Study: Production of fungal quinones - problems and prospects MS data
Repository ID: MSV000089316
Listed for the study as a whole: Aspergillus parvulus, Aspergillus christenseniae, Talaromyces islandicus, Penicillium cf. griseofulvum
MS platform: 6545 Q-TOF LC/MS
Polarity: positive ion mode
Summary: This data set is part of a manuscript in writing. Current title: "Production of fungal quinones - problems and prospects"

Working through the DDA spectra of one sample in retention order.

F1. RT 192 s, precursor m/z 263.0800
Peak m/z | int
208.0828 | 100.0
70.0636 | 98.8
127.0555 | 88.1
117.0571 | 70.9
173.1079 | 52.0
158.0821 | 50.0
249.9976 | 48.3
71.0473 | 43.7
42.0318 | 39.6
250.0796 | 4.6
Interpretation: Unknown.

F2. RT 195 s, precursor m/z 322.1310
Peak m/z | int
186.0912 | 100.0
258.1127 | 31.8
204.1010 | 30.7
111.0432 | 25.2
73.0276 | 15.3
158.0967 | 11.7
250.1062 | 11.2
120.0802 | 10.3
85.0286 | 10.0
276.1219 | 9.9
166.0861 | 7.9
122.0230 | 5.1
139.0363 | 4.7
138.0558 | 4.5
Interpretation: C16H20NO6+; most likely C16H19NO6 as [M+H]+. No structure assigned. Class: Carboxylic acids and derivatives. Estimated probability 0.92.
Peak assignments: 276.1219: C15H18NO4+ loss of CH2O2 | 258.1127: C15H16NO3+ loss of CH2O2 + H2O | 250.1062: C13H16NO4+ loss of C3H4O2 | 204.1010: C12H14NO2+ loss of C4H6O4 | 186.0912: C12H12NO+ loss of C4H8O5 | 166.0861: C9H12NO2+ loss of C7H8O4 | 158.0967: C11H12N+ loss of C5H8O6 | 122.0230: C6H4NO2+ | 120.0802: C8H10N+ | 111.0432: C6H7O2+ | 85.0286: C4H5O2+ | 73.0276: C3H5O2+

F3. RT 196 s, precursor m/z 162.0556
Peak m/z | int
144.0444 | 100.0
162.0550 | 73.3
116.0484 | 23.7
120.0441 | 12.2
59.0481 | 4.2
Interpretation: C9H8NO2+; most likely C9H7NO2 as [M+H]+. No structure assigned. Estimated probability 0.96.
Ranked candidates for C9H7NO2 [M+H]+: 0.21 2,4-Quinolinediol, Oc1cc(O)c2ccccc2n1 | 0.06 2,8-Quinolinediol, O=c1ccc2cccc(O)c2[nH]1 | 0.04 quinoline-2,6-diol, Oc1ccc2nc(O)ccc2c1 | 0.04 7-hydroxy-1H-quinolin-2-one, O=c1ccc2ccc(O)cc2[nH]1 | 0.65 none of these
Peak assignments: 162.0550: precursor | 144.0444: C9H6NO+ loss of H2O | 120.0441: C7H6NO+ loss of C2H2O | 116.0484: C8H6N+ loss of CH2O2

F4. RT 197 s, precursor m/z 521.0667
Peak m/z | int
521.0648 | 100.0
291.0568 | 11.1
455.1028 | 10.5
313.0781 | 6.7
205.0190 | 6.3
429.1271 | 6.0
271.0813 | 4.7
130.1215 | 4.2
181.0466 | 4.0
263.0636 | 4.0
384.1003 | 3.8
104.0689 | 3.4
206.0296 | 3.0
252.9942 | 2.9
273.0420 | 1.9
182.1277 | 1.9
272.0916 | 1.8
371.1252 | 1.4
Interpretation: No confident match or formula.

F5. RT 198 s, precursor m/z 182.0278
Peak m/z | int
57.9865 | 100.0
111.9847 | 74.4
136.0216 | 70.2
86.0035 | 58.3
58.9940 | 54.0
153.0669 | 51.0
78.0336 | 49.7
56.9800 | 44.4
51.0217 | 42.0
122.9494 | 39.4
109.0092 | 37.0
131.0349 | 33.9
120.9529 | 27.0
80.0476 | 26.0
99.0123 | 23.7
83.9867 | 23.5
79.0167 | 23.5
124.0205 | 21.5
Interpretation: C8H8NO2S+; most likely C8H7NO2S as [M+H]+. No structure assigned. Estimated probability 0.85.
Ranked candidates for C8H7NO2S [M+H]+: 0.10 [5-(1,2-thiazol-3-yl)furan-2-yl]methanol, OCc1ccc(-c2ccsn2)o1 | 0.09 2,7-dihydroxy-6-methylbenzothiazole, Cc1ccc2nc(O)sc2c1O | 0.05 2,3-dihydrofuran-5-yl(1,3-thiazol-5-yl)methanone, O=C(C1=CCCO1)c1cncs1 | 0.76 none of these
Peak assignments: 136.0216: C7H6NS+ loss of CH2O2 | 124.0205: C6H6NS+ loss of C2H2O2 | 111.9847: C4H2NOS+ loss of C4H6O | 109.0092: C6H5S+ loss of C2H3NO2 | 79.0167: C5H3O+ loss of C3H5NOS | 78.0336: C5H4N+ loss of C3H4O2S | 58.9940: C2H3S+ loss of C6H5NO2 | 56.9800: C2HS+ loss of C6H7NO2 | 51.0217: C4H3+ loss of C4H5NO2S

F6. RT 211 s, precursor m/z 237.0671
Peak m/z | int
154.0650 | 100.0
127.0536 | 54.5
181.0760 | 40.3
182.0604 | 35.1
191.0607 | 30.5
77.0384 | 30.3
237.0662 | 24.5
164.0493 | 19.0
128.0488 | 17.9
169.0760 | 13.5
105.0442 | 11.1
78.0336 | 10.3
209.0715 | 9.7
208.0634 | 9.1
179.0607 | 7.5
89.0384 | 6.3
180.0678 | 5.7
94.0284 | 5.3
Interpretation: C14H9N2O2+; most likely C14H8N2O2 as [M+H]+. No structure assigned. Estimated probability 0.99.
Ranked candidates for C14H8N2O2 [M+H]+: 0.48 Quinolactacide, O=C1c2c([nH]c3ccccc3c2=O)-c2cccn21 | 0.03 1-hydroxy-9-oxo-10H-acridine-4-carbonitrile, N#Cc1ccc(O)c2c(=O)c3ccccc3[nH]c12 | 0.49 none of these
Peak assignments: 237.0662: precursor | 209.0715: C13H9N2O+ loss of CO | 191.0607: C13H7N2+ loss of CH2O2 | 182.0604: C12H8NO+ loss of C2HNO | 181.0760: C12H9N2+ loss of C2O2 | 179.0607: C12H7N2+ loss of C2H2O2 | 154.0650: C11H8N+ loss of C3HNO2 | 128.0488: C9H6N+ loss of C5H3NO2 | 127.0536: C10H7+ loss of C4H2N2O2 | 105.0442: C6H5N2+ loss of C8H4O2 | 94.0284: C5H4NO+ loss of C9H5NO | 89.0384: C7H5+ loss of C7H4N2O2 | 78.0336: C5H4N+ loss of C9H5NO2 | 77.0384: C6H5+ loss of C8H4N2O2

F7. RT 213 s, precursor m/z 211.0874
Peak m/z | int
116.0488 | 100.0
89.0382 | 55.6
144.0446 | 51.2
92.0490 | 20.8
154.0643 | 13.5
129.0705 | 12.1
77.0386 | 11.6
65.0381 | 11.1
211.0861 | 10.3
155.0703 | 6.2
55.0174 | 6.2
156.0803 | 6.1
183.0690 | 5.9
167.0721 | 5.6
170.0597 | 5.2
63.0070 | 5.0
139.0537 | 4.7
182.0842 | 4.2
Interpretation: C13H11N2O+; most likely C13H10N2O as [M+H]+. No structure assigned. Class: Quinolines and derivatives. Estimated probability 0.98.
Ranked candidates for C13H10N2O [M+H]+: 0.41 Penicinoline E, O=c1cc(-c2ccc[nH]2)[nH]c2ccccc12 | 0.04 O=c1c(-c2ccc[nH]2)c[nH]c2ccccc12 (in silico) | 0.55 none of these
Peak assignments: 211.0861: precursor | 170.0597: C11H8NO+ loss of C2H3N | 156.0803: C11H10N+ loss of C2HNO | 154.0643: C11H8N+ loss of C2H3NO | 144.0446: C9H6NO+ loss of C4H5N | 139.0537: C11H7+ loss of C2H4N2O | 129.0705: C10H9+ loss of C3H2N2O | 116.0488: C8H6N+ loss of C5H5NO | 92.0490: C6H6N+ loss of C7H5NO | 89.0382: C7H5+ loss of C6H6N2O | 77.0386: C6H5+ loss of C7H6N2O | 65.0381: C5H5+ loss of C8H6N2O | 55.0174: C3H3O+ loss of C10H8N2

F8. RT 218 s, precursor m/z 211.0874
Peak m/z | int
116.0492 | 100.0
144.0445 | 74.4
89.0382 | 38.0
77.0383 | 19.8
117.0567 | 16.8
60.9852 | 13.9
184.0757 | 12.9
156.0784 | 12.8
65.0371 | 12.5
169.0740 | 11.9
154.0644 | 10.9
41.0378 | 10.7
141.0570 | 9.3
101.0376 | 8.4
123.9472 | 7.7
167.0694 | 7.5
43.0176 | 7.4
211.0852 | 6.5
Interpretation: C13H11N2O+; most likely C13H10N2O as [M+H]+. No structure assigned. Class: Quinolines and derivatives. Estimated probability 0.96.
Ranked candidates for C13H10N2O [M+H]+: 0.41 Penicinoline E, O=c1cc(-c2ccc[nH]2)[nH]c2ccccc12 | 0.04 O=c1c(-c2ccc[nH]2)c[nH]c2ccccc12 (in silico) | 0.55 none of these
Peak assignments: 211.0852: precursor | 184.0757: C12H10NO+ loss of HCN | 154.0644: C11H8N+ loss of C2H3NO | 144.0445: C9H6NO+ loss of C4H5N | 117.0567: C8H7N+• | 116.0492: C8H6N+ loss of C5H5NO | 101.0376: C8H5+ loss of C5H6N2O | 89.0382: C7H5+ loss of C6H6N2O | 77.0383: C6H5+ loss of C7H6N2O | 43.0176: C2H3O+ loss of C11H8N2 | 41.0378: C3H5+ loss of C10H6N2O

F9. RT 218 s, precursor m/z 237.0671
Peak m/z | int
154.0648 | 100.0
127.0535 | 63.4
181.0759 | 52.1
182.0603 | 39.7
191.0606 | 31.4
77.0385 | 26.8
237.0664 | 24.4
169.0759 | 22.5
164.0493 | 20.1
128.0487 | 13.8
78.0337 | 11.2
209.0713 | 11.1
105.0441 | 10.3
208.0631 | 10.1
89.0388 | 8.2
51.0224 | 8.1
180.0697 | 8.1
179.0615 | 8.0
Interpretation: Composition C14H9N2O2+; not identified further. Estimated probability 1.00.
Peak assignments: 237.0664: precursor | 209.0713: C13H9N2O+ loss of CO | 208.0631: C13H8N2O+• | 191.0606: C13H7N2+ loss of CH2O2 | 182.0603: C12H8NO+ loss of C2HNO | 181.0759: C12H9N2+ loss of C2O2 | 154.0648: C11H8N+ loss of C3HNO2 | 128.0487: C9H6N+ loss of C5H3NO2 | 127.0535: C10H7+ loss of C4H2N2O2 | 105.0441: C6H5N2+ loss of C8H4O2 | 89.0388: C7H5+ loss of C7H4N2O2 | 78.0337: C5H4N+ loss of C9H5NO2 | 77.0385: C6H5+ loss of C8H4N2O2 | 51.0224: C4H3+ loss of C10H6N2O2

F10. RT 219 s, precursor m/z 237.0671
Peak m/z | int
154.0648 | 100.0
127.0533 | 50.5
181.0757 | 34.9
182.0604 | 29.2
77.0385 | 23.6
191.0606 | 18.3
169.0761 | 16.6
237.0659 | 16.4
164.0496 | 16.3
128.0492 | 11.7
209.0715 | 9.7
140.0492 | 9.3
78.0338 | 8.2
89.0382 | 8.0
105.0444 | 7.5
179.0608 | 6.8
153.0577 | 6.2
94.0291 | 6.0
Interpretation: Composition C14H9N2O2+; not identified further. Estimated probability 1.00.
Peak assignments: 237.0659: precursor | 209.0715: C13H9N2O+ loss of CO | 191.0606: C13H7N2+ loss of CH2O2 | 182.0604: C12H8NO+ loss of C2HNO | 181.0757: C12H9N2+ loss of C2O2 | 179.0608: C12H7N2+ loss of C2H2O2 | 154.0648: C11H8N+ loss of C3HNO2 | 140.0492: C10H6N+ loss of C4H3NO2 | 128.0492: C9H6N+ loss of C5H3NO2 | 127.0533: C10H7+ loss of C4H2N2O2 | 105.0444: C6H5N2+ loss of C8H4O2 | 94.0291: C5H4NO+ loss of C9H5NO | 89.0382: C7H5+ loss of C7H4N2O2 | 78.0338: C5H4N+ loss of C9H5NO2 | 77.0385: C6H5+ loss of C8H4N2O2

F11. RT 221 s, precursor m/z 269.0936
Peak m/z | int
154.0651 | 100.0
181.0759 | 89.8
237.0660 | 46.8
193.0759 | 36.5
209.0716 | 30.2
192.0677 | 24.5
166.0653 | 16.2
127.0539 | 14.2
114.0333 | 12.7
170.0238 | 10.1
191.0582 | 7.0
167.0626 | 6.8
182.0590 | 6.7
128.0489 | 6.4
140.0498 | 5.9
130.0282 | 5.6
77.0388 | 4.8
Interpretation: C15H13N2O3+; most likely C15H12N2O3 as [M+H]+. No structure assigned. Class: Isoquinolines and derivatives. Estimated probability 0.99.
Ranked candidates for C15H12N2O3 [M+H]+: 0.33 COC(=O)c1[nH]c(=O)c2ccccc2c1-c1ccc[nH]1 | 0.07 methyl 4-oxo-2-(1H-pyrrol-2-yl)-1H-quinoline-3-carboxylate, COC(=O)c1c(-c2ccc[nH]2)[nH]c2ccccc2c1=O | 0.60 none of these
Peak assignments: 237.0660: C14H9N2O2+ loss of CH4O | 209.0716: C13H9N2O+ loss of C2H4O2 | 193.0759: C13H9N2+ loss of C2H4O3 | 192.0677: C13H8N2+• | 182.0590: C12H8NO+ loss of C3H5NO2 | 181.0759: C12H9N2+ loss of C3H4O3 | 166.0653: C12H8N+ loss of C3H5NO3 | 154.0651: C11H8N+ loss of C4H5NO3 | 140.0498: C10H6N+ loss of C5H7NO3 | 128.0489: C9H6N+ loss of C6H7NO3 | 127.0539: C10H7+ loss of C5H6N2O3 | 77.0388: C6H5+ loss of C9H8N2O3

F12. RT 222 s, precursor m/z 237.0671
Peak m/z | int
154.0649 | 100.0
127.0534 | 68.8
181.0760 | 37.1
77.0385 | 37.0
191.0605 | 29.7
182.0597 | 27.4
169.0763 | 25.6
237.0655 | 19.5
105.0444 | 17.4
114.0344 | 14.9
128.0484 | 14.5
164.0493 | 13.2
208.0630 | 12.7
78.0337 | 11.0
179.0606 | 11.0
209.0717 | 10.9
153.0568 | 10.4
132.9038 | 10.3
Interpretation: Composition C14H9N2O2+; not identified further. Estimated probability 1.00.
Peak assignments: 237.0655: precursor | 209.0717: C13H9N2O+ loss of CO | 208.0630: C13H8N2O+• | 191.0605: C13H7N2+ loss of CH2O2 | 182.0597: C12H8NO+ loss of C2HNO | 181.0760: C12H9N2+ loss of C2O2 | 179.0606: C12H7N2+ loss of C2H2O2 | 154.0649: C11H8N+ loss of C3HNO2 | 153.0568: C11H7N+• | 128.0484: C9H6N+ loss of C5H3NO2 | 127.0534: C10H7+ loss of C4H2N2O2 | 105.0444: C6H5N2+ loss of C8H4O2 | 78.0337: C5H4N+ loss of C9H5NO2 | 77.0385: C6H5+ loss of C8H4N2O2
